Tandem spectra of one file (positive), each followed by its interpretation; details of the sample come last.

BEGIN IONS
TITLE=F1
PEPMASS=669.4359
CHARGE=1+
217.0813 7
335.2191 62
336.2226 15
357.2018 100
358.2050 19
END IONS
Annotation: Unknown. tR 4.8 min.

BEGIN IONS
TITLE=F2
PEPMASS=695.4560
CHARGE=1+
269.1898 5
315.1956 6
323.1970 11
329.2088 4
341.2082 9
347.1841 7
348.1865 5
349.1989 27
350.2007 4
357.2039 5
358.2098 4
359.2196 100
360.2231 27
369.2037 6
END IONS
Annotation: Not annotated. tR 4.4 min.

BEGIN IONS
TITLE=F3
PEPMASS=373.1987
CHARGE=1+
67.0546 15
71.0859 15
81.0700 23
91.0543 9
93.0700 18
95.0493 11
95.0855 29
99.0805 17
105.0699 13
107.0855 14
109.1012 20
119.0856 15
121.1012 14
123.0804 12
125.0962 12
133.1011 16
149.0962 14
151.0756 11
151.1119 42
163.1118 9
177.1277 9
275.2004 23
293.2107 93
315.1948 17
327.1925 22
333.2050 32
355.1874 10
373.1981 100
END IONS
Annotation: Composition C20H30NaO5+; not identified further. This ion alone may not settle the call. Estimated probability 0.96. tR 4.5 min.

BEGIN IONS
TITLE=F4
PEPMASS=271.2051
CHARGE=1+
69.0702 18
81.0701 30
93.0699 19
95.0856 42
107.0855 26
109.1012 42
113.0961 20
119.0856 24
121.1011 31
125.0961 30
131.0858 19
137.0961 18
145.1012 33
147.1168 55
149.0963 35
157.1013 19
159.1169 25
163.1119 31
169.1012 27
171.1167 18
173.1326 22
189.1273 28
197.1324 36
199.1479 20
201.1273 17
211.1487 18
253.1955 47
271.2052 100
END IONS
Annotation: Main product ions: 253.1955 C19H25+, 147.1168 C11H15+, 109.1012 C8H13+, 95.0856 C7H11+. Composition C19H27O+; not identified further. Estimated probability 1.00. tR 4.5 min.

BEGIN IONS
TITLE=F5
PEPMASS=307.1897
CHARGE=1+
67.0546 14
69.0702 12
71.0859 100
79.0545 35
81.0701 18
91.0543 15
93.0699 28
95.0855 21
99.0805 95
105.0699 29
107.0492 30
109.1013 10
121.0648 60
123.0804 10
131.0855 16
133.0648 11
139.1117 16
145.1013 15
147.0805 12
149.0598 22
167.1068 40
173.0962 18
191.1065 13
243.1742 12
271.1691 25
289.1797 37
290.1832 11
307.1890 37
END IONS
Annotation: Peaks explained: 99.0805 C6H11O+, 71.0859 C5H11+. Composition C18H27O4+; not identified further. Estimated probability 0.99. tR 4.9 min.

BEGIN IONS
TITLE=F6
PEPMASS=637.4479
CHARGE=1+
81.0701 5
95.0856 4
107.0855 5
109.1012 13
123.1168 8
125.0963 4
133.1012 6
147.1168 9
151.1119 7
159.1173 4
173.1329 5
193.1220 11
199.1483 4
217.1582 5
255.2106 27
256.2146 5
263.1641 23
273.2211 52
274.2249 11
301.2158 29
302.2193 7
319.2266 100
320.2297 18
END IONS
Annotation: Fragment formulas: 319.2266 C20H31O3+, 301.2158 C20H29O2+, 273.2211 C19H29O+, 263.1641 C16H23O3+, 255.2106 C19H27+, 109.1012 C8H13+. Composition C40H61O6+; not identified further. Estimated probability 0.90. tR 4.4 min.

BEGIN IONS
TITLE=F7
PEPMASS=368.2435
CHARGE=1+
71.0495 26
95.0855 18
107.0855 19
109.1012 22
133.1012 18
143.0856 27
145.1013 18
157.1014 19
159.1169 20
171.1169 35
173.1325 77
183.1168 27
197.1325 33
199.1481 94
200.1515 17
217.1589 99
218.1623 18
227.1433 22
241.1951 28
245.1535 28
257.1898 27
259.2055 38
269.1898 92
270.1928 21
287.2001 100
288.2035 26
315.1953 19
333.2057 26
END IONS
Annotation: Fragments: 287.2001 C19H27O2+, 217.1589 C15H21O+. C20H34NO5+; most likely C20H30O5 as [M+NH4]+. No structure assigned. Estimated probability 0.98. tR 4.5 min.

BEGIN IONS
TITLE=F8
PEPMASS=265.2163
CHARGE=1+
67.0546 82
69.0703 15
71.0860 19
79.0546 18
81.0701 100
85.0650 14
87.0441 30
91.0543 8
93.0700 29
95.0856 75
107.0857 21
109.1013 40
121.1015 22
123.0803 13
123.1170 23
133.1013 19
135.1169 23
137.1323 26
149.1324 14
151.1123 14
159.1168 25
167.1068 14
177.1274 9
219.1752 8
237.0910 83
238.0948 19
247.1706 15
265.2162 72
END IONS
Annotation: Main product ions: 81.0701 C6H9+, 67.0546 C5H7+. Composition C17H29O2+; not identified further. Estimated probability 1.00. tR 4.6 min.

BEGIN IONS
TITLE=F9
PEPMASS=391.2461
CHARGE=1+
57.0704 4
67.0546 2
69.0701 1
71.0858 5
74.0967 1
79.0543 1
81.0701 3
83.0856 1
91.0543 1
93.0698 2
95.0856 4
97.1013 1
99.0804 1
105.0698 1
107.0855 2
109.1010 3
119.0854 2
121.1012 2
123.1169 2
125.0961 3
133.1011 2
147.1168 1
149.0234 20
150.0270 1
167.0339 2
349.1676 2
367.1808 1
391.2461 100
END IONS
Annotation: Main product ions: 149.0234 C8H5O3+, 95.0856 C7H11+, 71.0858 C5H11+, 57.0704 C4H9+. C21H36NaO5+; most likely C21H36O5 as [M+Na]+. No structure assigned. Estimated probability 0.92. tR 5.1 min.

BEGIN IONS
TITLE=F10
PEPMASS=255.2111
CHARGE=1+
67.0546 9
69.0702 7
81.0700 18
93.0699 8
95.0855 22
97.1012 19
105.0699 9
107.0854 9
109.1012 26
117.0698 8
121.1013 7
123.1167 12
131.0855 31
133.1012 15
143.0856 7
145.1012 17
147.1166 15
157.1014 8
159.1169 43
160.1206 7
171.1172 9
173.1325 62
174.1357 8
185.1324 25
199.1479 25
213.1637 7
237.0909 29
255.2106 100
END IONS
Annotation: Peaks explained: 173.1325 C13H17+, 159.1169 C12H15+, 131.0855 C10H11+. Composition C19H27+; not identified further. Estimated probability 1.00. tR 5.0 min.
Candidates for C19H28O [M+H-H2O]+, with the chance of each: 18-Norabieta-8,11,13-trien-4-ol, CC(C)c1ccc2c(c1)CCC1C(C)(O)CCCC21C (10%); not listed (90%)

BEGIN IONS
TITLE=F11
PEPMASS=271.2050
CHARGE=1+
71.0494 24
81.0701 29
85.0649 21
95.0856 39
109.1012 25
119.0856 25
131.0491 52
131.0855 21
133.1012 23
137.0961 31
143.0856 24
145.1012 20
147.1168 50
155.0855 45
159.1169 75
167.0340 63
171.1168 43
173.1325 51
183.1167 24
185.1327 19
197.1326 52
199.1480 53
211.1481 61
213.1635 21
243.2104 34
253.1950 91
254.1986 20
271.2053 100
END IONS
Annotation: Composition C19H27O+; not identified further. Estimated probability 1.00. tR 5.1 min.

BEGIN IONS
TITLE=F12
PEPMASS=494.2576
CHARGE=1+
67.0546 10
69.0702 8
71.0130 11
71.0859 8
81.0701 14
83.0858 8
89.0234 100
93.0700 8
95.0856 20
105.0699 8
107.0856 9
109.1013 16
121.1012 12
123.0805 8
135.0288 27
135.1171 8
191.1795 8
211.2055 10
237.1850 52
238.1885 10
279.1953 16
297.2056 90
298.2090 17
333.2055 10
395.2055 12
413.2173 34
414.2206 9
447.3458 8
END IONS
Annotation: Fragment formulas: 297.2056 C17H29O4+, 89.0234 C3H5O3+. C22H40NO11+; most likely C22H36O11 as [M+NH4]+. No structure assigned. Estimated probability 0.95. tR 5.0 min.

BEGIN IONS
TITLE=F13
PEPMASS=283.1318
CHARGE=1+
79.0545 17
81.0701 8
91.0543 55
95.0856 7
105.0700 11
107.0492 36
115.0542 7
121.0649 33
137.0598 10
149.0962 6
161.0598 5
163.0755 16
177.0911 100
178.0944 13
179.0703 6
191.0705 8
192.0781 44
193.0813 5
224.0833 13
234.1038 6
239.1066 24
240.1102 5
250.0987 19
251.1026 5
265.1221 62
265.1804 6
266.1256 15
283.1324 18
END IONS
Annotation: Fragment formulas: 265.1221 C18H17O2+, 177.0911 C11H13O2+, 107.0492 C7H7O+, 91.0543 C7H7+. Composition C18H19O3+; not identified further. Estimated probability 0.99. tR 4.6 min.

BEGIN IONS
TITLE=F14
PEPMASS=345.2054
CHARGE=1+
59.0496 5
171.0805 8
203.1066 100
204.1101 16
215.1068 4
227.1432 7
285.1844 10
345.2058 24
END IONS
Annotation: Composition C21H29O4+; not identified further. Class: Prenol lipids. Estimated probability 1.00. tR 4.7 min.

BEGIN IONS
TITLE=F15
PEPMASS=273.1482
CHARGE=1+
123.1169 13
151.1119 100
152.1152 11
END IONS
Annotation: Fragments: 151.1119 C10H15O+, 123.1169 C9H15+. Composition C17H21O3+; not identified further. Estimated probability 0.99. tR 4.9 min.

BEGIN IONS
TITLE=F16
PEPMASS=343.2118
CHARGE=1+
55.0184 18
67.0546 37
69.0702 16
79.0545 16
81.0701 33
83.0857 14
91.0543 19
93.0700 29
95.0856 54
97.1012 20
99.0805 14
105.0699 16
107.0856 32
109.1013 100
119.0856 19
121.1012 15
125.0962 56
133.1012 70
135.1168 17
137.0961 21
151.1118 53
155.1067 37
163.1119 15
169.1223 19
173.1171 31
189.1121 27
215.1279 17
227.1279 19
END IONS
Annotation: Main product ions: 133.1012 C10H13+, 109.1013 C8H13+. Composition C18H31O6+; not identified further. Estimated probability 0.97. tR 4.9 min.

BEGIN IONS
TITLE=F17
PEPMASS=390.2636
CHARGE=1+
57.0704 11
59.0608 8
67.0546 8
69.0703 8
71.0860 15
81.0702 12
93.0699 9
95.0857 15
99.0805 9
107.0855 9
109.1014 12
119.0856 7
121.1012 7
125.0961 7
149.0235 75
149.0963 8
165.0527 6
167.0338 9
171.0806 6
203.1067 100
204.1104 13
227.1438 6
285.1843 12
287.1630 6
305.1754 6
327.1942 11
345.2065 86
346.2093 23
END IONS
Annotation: Main product ions: 345.2065 C21H29O4+, 203.1067 C13H15O2+, 149.0235 C8H5O3+, 71.0860 C5H11+. C23H36NO4+; most likely C23H32O4 as [M+NH4]+. No structure assigned. Estimated probability 0.98. tR 4.7 min.

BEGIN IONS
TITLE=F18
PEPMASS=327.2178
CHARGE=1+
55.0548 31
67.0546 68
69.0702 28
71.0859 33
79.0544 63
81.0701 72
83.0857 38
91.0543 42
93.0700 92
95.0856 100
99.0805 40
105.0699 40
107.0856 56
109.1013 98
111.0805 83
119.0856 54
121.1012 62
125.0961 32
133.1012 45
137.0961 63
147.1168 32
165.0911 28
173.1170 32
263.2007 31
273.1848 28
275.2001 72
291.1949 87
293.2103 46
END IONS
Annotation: Peaks explained: 291.1949 C18H27O3+, 111.0805 C7H11O+, 109.1013 C8H13+, 95.0856 C7H11+, 93.0700 C7H9+, 81.0701 C6H9+. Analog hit: FA 18:4;O | [M+H]+ | delta +34.0055 | +H2O2. Formula C18H30O5, [M+H]+. The scaffold is a hypothesis. tR 4.5 min.

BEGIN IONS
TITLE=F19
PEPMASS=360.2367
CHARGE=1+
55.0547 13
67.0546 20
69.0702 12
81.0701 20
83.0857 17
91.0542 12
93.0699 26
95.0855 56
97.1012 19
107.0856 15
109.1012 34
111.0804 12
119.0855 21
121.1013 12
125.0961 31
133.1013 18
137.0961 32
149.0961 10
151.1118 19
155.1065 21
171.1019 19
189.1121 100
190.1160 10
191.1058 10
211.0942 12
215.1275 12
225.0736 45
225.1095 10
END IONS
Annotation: Peaks explained: 189.1121 C9H17O4+, 137.0961 C9H13O+, 109.1012 C8H13+, 95.0855 C7H11+. C18H34NO6+; most likely C18H30O6 as [M+NH4]+. No structure assigned. Estimated probability 0.95. tR 4.8 min.

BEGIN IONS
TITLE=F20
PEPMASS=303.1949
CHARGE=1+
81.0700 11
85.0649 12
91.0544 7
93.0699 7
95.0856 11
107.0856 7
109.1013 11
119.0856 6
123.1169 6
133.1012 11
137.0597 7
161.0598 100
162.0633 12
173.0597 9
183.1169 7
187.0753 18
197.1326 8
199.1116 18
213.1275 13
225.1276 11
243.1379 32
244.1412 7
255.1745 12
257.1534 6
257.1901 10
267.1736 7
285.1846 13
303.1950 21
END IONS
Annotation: Fragment formulas: 285.1846 C19H25O2+, 243.1379 C16H19O2+, 213.1275 C15H17O+, 199.1116 C14H15O+, 187.0753 C12H11O2+, 161.0598 C10H9O2+. Composition C19H27O3+; not identified further. Estimated probability 1.00. tR 4.5 min.

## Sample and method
Organism or sample type: Mus musculus
Instrument: Q Exactive
Study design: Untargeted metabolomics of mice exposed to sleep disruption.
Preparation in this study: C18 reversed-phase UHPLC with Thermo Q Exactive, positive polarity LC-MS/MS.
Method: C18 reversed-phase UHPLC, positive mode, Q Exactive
Strain: C57BL/6N
Treatment: sleep disruption (group not specified)
Project: ONR MouseStudy
MassIVE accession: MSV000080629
